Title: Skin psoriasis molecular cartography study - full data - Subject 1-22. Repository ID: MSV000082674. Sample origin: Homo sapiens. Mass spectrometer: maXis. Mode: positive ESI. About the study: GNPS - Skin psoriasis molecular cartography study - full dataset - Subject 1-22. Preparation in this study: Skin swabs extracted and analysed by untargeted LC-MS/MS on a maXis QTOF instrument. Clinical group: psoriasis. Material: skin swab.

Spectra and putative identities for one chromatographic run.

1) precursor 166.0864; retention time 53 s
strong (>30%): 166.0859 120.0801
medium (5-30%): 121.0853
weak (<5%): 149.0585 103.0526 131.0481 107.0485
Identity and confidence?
Composition C9H12NO2+; not identified further. Class: Carboxylic acids and derivatives. Estimated probability 1.00.
Assigned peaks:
120.0801 C8H10N+
149.0585 C9H9O2+
166.0859 C9H12NO2+ precursor

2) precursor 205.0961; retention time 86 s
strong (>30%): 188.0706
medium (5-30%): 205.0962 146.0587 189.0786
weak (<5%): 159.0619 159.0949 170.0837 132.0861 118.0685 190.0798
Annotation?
[M+H]+ of Tryptophan (C11H12N2O2); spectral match. NC(Cc1c[nH]c2ccccc12)C(=O)O. Compound class: Organoheterocyclic compounds > Indoles and derivatives.
Assigned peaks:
146.0587 C9H8NO+
188.0706 C11H10NO2+
205.0962 C11H13N2O2+ precursor

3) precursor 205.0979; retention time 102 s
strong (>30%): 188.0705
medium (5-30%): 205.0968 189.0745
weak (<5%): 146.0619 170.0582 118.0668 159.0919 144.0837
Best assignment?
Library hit: Tryptophan; C11H12N2O2; [M+H]+; NC(Cc1c[nH]c2ccccc12)C(=O)O. Alternative with the same formula: O=C(O)CNCc1c[nH]c2ccccc12. Class: Organoheterocyclic compounds > Indoles and derivatives.
Assigned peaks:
159.0919 C10H11N2+
188.0705 C11H10NO2+
205.0968 C11H13N2O2+ precursor

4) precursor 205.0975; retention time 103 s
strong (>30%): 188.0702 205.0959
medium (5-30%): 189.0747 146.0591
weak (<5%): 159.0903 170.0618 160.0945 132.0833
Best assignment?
[M+H]+ of Tryptophan (C11H12N2O2); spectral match. [nH]1cc(CC(N)C(=O)O)c2ccccc12 The spectrum does not separate it from O=C(O)CNCc1c[nH]c2ccccc12. Compound class: Organoheterocyclic compounds / Indoles and derivatives.
Assigned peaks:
146.0591 C9H8NO+
159.0903 C10H11N2+
188.0702 C11H10NO2+
205.0959 C11H13N2O2+ precursor

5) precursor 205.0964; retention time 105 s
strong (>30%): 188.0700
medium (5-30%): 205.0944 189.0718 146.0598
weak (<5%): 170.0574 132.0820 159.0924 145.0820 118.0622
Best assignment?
[M+H]+, C11H12N2O2, NC(Cc1c[nH]c2ccccc12)C(=O)O, Tryptophan [level 2] The isomer O=C(O)CNCc1c[nH]c2ccccc12 fits about as well. (Organoheterocyclic compounds > Indoles and derivatives).
Assigned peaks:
146.0598 C9H8NO+
159.0924 C10H11N2+
188.0700 C11H10NO2+

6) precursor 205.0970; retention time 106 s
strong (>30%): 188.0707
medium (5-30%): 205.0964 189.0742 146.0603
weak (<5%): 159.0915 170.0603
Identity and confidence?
C11H12N2O2, seen as [M+H]+. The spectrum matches Tryptophan, NC(Cc1c[nH]c2ccccc12)C(=O)O (MSI level 2). The spectrum does not separate it from O=C(O)CNCc1c[nH]c2ccccc12. Compound class: Organoheterocyclic compounds / Indoles and derivatives.
Assigned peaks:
146.0603 C9H8NO+
159.0915 C10H11N2+
170.0603 C11H8NO+
188.0707 C11H10NO2+
205.0964 C11H13N2O2+ precursor

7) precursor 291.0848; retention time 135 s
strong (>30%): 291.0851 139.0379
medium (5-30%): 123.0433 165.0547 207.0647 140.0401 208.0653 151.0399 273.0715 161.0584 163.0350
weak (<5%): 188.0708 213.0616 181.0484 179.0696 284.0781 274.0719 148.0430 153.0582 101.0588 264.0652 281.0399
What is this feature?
[M+H]+ of C15H14O6. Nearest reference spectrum epicatechin, Oc1cc(O)cc2c1CC(O)C(c1ccc(O)c(O)c1)O2; the fit is partial, so an isomer is as likely. Could also be 3`,4,4`,5,7-Pentahydroxyflavan (Oc1cc(O)c2c(c1)OC(c1ccc(O)c(O)c1)CC2O). Class: Flavonoids.
Assigned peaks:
123.0433 C7H7O2+
139.0379 C7H7O3+
151.0399 C8H7O3+
161.0584 C10H9O2+
165.0547 C9H9O3+
179.0696 C10H11O3+
181.0484 C9H9O4+
207.0647 C11H11O4+
291.0851 C15H15O6+ precursor

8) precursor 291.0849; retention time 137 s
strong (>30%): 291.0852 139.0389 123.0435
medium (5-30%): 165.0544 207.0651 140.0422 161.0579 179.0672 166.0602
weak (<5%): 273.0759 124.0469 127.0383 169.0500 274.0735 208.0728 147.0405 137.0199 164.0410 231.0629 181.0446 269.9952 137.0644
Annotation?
C15H14O6, seen as [M+H]+. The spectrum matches epicatechin, Oc1cc(O)c2c(c1)OC(c1ccc(O)c(O)c1)C(O)C2 (MSI level 2). Alternative with the same formula: 3`,4,4`,5,7-Pentahydroxyflavan (Oc1cc(O)c2c(c1)OC(c1ccc(O)c(O)c1)CC2O). Belongs to Phenylpropanoids and polyketides / Flavonoids.
Assigned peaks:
123.0435 C7H7O2+
127.0383 C6H7O3+
139.0389 C7H7O3+
165.0544 C9H9O3+
169.0500 C8H9O4+
207.0651 C11H11O4+
273.0759 C15H13O5+
291.0852 C15H15O6+ precursor

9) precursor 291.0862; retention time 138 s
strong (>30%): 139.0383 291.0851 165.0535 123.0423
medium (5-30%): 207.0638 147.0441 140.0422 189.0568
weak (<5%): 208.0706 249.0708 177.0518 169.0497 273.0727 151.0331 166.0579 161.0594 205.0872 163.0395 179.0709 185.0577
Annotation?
Neutral formula C15H14O6 ([M+H]+); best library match epicatechin, SMILES Oc1cc(O)c2c(c1)OC(c1ccc(O)c(O)c1)C(O)C2. Alternative with the same formula: 3`,4,4`,5,7-Pentahydroxyflavan (Oc1cc(O)c2c(c1)OC(c1ccc(O)c(O)c1)CC2O). Class: Phenylpropanoids and polyketides / Flavonoids.
Assigned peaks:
139.0383 C7H7O3+
147.0441 C9H7O2+
161.0594 C10H9O2+
163.0395 C9H7O3+
165.0535 C9H9O3+
169.0497 C8H9O4+
179.0709 C10H11O3+
207.0638 C11H11O4+
291.0851 C15H15O6+ precursor

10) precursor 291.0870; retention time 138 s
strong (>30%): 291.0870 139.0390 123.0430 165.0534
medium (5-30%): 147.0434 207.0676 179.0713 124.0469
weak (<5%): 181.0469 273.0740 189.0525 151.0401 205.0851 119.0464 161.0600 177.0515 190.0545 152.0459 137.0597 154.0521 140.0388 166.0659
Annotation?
epicatechin, C15H14O6, [M+H]+, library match (level 2). SMILES Oc1cc(O)c2c(c1)OC(c1ccc(O)c(O)c1)C(O)C2 Could also be 3`,4,4`,5,7-Pentahydroxyflavan (Oc1cc(O)c2c(c1)OC(c1ccc(O)c(O)c1)CC2O). (Flavonoids).
Assigned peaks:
123.0430 C7H7O2+
137.0597 C8H9O2+
139.0390 C7H7O3+
147.0434 C9H7O2+
161.0600 C10H9O2+
165.0534 C9H9O3+
179.0713 C10H11O3+
273.0740 C15H13O5+
291.0870 C15H15O6+ precursor

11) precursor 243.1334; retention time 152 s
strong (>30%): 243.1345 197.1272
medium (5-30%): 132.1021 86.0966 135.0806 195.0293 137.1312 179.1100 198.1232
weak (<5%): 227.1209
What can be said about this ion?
C11H19N2O4+; most likely C11H18N2O4 as [M+H]+. No structure assigned. Class: Carboxylic acids and derivatives. Estimated probability 0.93.
Chance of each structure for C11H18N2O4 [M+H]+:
Pyroglutamylleucine, CC(C)CC(NC(=O)C1CCC(=O)N1)C(=O)O: 0.44
PyroglutamylIsoleucine, CCC(C)C(NC(=O)C1CCC(=O)N1)C(=O)O: 0.17
other: 0.39
Assigned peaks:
86.0966 C5H12N+
132.1021 C6H14NO2+
135.0806 C9H11O+
137.1312 C10H17+
197.1272 C10H17N2O2+
243.1345 C11H19N2O4+ precursor

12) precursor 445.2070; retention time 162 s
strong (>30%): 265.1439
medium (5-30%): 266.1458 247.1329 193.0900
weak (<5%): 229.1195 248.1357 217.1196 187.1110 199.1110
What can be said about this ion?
[M+H]+ of C21H32O10; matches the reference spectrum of CC(C=CC1(O)C2(C)COC1(C)CC(OC1OC(CO)C(O)C(O)C1O)C2)=CC(=O)O. Isomers are not excluded. Belongs to Lipids and lipid-like molecules > Prenol lipids.
Assigned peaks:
187.1110 C13H15O+
199.1110 C14H15O+
247.1329 C15H19O3+
265.1439 C15H21O4+

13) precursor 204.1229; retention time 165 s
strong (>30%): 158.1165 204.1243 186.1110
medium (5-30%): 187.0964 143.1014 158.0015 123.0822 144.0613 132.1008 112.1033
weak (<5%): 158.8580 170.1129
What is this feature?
Composition C9H18NO4+; not identified further. Estimated probability 1.00.
Assigned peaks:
132.1008 C6H14NO2+
158.1165 C8H16NO2+
186.1110 C9H16NO3+
187.0964 C9H15O4+
204.1243 C9H18NO4+ precursor

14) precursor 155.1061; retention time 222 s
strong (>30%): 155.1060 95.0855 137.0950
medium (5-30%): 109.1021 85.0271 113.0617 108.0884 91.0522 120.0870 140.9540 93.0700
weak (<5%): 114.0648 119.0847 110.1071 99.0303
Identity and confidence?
C9H15O2+; most likely C9H14O2 as [M+H]+. No structure assigned. Estimated probability 0.86.
Chance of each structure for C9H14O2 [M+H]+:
5-pent-1-enyloxolan-2-one, CCCC=CC1CCC(=O)O1: 0.13
5-(3-methylbut-1-enyl)oxolan-2-one, CC(C)C=CC1CCC(=O)O1: 0.04
other: 0.83
Assigned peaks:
85.0271 C4H5O2+
93.0700 C7H9+
95.0855 C7H11+
109.1021 C8H13+
119.0847 C9H11+
137.0950 C9H13O+
155.1060 C9H15O2+ precursor

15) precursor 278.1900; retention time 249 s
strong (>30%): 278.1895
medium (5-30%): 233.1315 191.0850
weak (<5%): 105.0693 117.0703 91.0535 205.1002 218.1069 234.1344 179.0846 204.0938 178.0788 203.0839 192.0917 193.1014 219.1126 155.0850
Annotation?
Composition C20H24N+; not identified further. Class: Dibenzocycloheptenes. Estimated probability 1.00.
Assigned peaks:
91.0535 C7H7+
105.0693 C8H9+
117.0703 C9H9+
155.0850 C12H11+
179.0846 C14H11+
191.0850 C15H11+
193.1014 C15H13+
205.1002 C16H13+
233.1315 C18H17+
278.1895 C20H24N+ precursor

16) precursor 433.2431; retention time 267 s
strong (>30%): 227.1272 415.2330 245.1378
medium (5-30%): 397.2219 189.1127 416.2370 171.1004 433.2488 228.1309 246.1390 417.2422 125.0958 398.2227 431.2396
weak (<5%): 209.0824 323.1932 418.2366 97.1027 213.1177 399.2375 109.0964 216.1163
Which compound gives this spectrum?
Ion formula probably C21H37O9+.
Assigned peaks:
125.0958 C8H13O+
171.1004 C9H15O3+
189.1127 C9H17O4+
227.1272 C12H19O4+
245.1378 C12H21O5+
397.2219 C21H33O7+
415.2330 C21H35O8+

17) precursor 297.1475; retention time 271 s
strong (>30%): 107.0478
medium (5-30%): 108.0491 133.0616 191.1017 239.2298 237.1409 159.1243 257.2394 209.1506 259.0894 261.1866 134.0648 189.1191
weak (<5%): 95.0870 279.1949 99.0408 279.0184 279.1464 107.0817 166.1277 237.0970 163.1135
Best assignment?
C19H21O3+; most likely C19H20O3 as [M+H]+. No structure assigned. Estimated probability 0.90.
Chance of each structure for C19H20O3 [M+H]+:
Platyphyllenone, O=C(C=CCCc1ccc(O)cc1)CCc1ccc(O)cc1: 0.33
other: 0.67
Assigned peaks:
107.0478 C7H7O+

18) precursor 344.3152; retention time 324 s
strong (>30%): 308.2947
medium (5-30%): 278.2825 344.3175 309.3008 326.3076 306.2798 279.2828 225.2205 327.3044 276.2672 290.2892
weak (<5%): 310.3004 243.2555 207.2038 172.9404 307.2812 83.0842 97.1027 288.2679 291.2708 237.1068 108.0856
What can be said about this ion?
C20H42NO3+; most likely C20H41NO3 as [M+H]+. No structure assigned. Estimated probability 0.96.
Assigned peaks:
225.2205 C15H29O+
276.2672 C19H34N+
278.2825 C19H36N+
308.2947 C20H38NO+
326.3076 C20H40NO2+
344.3175 C20H42NO3+ precursor

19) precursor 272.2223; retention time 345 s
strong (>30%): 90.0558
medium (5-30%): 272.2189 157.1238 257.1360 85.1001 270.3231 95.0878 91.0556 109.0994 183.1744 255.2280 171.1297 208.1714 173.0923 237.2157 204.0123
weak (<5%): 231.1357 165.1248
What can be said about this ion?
C15H30NO3+; most likely C15H29NO3 as [M+H]+. No structure assigned. Class: Carboxylic acids and derivatives. Estimated probability 0.92.
Chance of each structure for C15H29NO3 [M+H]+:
2-(dodecanoylamino)propanoic acid, CCCCCCCCCCCC(=O)NC(C)C(=O)O: 0.13
N-Dodecanoyl-N-methylglycine, CCCCCCCCCCCC(=O)N(C)CC(=O)O: 0.07
other: 0.80
Assigned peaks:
85.1001 C6H13+
90.0558 C3H8NO2+
183.1744 C12H23O+
272.2189 C15H30NO3+ precursor

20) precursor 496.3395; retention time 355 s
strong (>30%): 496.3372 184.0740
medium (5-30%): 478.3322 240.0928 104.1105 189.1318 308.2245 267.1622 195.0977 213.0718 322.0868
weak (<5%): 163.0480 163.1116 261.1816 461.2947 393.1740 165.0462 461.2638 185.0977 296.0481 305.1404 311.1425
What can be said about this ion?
Composition C24H51NO7P+; not identified further. Class: Glycerophospholipids. Estimated probability 0.99.
Assigned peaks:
163.1116 C11H15O+
184.0740 C5H15NO4P+
478.3322 C24H49NO6P+
496.3372 C24H51NO7P+ precursor

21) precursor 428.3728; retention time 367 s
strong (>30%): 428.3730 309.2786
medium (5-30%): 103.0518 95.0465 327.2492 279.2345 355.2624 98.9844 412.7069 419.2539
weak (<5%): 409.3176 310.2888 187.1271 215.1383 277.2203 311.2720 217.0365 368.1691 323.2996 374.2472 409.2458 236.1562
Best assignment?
Composition C25H50NO4+; not identified further. Estimated probability 0.96.
Assigned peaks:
309.2786 C20H37O2+
311.2720 C23H35+
428.3730 C25H50NO4+ precursor

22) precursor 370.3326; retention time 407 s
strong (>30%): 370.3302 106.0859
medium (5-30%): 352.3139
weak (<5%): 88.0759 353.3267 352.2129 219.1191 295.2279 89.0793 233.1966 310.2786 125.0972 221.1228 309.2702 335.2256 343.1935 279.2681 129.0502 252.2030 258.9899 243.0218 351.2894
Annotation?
Composition C22H44NO3+; not identified further. Estimated probability 0.96.
Assigned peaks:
88.0759 C4H10NO+
106.0859 C4H12NO2+
279.2681 C19H35O+
370.3302 C22H44NO3+ precursor

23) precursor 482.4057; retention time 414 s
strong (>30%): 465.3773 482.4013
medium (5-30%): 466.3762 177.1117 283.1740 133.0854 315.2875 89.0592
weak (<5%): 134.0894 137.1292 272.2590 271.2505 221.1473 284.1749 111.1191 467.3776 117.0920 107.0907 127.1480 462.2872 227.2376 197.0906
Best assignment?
Composition C25H56NO7+; not identified further. Class: Organooxygen compounds. Estimated probability 0.94.
Assigned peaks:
283.1740 C12H27O7+
465.3773 C25H53O7+
466.3762 C24H52NO7+
482.4013 C25H56NO7+ precursor

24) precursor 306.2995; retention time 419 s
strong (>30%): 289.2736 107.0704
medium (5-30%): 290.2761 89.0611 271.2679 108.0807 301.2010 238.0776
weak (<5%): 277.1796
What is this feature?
C17H40NO3+; most likely C17H36O3 as [M+NH4]+. No structure assigned. Estimated probability 0.97.
Chance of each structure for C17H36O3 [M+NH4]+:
2-(2-tridecoxyethoxy)ethanol, CCCCCCCCCCCCCOCCOCCO: 0.28
2-[2-(11-methyldodecoxy)ethoxy]ethanol, CC(C)CCCCCCCCCCOCCOCCO: 0.05
CCC(C)CCCCCCCCCOCCOCCO (in silico): 0.03
other: 0.64
Assigned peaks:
107.0704 C4H11O3+
289.2736 C17H37O3+

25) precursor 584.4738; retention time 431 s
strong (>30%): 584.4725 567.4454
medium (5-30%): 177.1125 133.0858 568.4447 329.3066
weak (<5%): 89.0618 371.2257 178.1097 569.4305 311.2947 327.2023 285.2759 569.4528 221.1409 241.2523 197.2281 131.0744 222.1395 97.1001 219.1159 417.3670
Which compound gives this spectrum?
Composition C30H66NO9+; not identified further. Class: Organooxygen compounds. Estimated probability 0.96.
Assigned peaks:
133.0858 C6H13O3+
177.1125 C8H17O4+
241.2523 C16H33O+
311.2947 C20H39O2+
327.2023 C14H31O8+
371.2257 C16H35O9+
567.4454 C30H63O9+
568.4447 C29H62NO9+
584.4725 C30H66NO9+ precursor
